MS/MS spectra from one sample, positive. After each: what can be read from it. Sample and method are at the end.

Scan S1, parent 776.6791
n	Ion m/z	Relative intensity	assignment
1	88.1136	2
2	477.3947	3	C30H53O4+
3	479.4083	7	C30H55O4+
4	481.4215	3
5	502.3962	4
6	503.4040	12
7	505.4252	2	C32H57O4+
8	519.4370	4
9	547.4719	2	C35H63O4+
10	552.5044	7
11	553.5060	8
12	575.5015	33	C37H67O4+
13	758.7294	2
14	776.6733	100	C48H90NO6+ precursor
Interpretation: Composition C48H90NO6+; not identified further. Class: Glycerolipids. RT 570 s.

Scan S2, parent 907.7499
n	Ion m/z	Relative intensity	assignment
1	59.0630	3
2	445.3633	1
3	602.5201	2
4	822.6658	35	C52H88NO6+ (loss of C5H11N)
5	847.5883	1
6	847.6930	1
7	849.6907	2
8	863.6769	1
9	871.7023	1
10	889.7318	1
11	890.7077	1
12	907.7462	100	C57H99N2O6+ precursor
Interpretation: Composition C57H99N2O6+; not identified further. Another ion of the same compound would help confirm this. RT 579 s.

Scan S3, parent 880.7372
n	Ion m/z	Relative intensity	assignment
1	197.0803	1	C10H13O4+
2	337.2747	2	C21H37O3+
3	535.4753	2	C34H63O4+
4	559.4704	11	C36H63O4+
5	561.4858	12	C36H65O4+
6	575.5068	2	C37H67O4+
7	583.4695	3	C38H63O4+
8	585.4857	1	C38H65O4+
9	599.5002	1
10	621.4882	3	C41H65O4+
11	623.5043	6	C41H67O4+
12	798.6630	16	C50H88NO6+ (loss of C6H10)
13	863.7132	8	C56H95O6+ (loss of NH3)
14	880.7321	100	C56H98NO6+ precursor
Interpretation: Level 4: C56H98NO6+. RT 589 s.

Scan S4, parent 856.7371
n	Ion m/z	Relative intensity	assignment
1	535.4721	10	C34H63O4+
2	557.4570	3	C36H61O4+
3	559.4701	5	C36H63O4+
4	561.4852	7
5	563.5038	4	C36H67O4+
6	571.4689	2
7	575.5027	2	C37H67O4+
8	583.4717	3	C38H63O4+
9	597.4881	5	C39H65O4+
10	599.5027	8	C39H67O4+
11	601.5183	17	C39H69O4+
12	838.7950	8
13	839.7070	8
14	856.7370	100	C54H98NO6+ precursor
Interpretation: Composition C54H98NO6+; not identified further. Class: Glycerolipids. RT 596 s.

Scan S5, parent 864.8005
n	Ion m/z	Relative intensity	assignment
1	88.1130	100
2	549.4849	3
3	551.5015	30	C35H67O4+
4	577.5168	56	C37H69O4+
5	584.4719	5
6	591.5056	4
7	605.5475	8
8	847.7345	7
Interpretation: Composition C54H106NO6+; not identified further. Class: Glycerolipids. RT 604 s.

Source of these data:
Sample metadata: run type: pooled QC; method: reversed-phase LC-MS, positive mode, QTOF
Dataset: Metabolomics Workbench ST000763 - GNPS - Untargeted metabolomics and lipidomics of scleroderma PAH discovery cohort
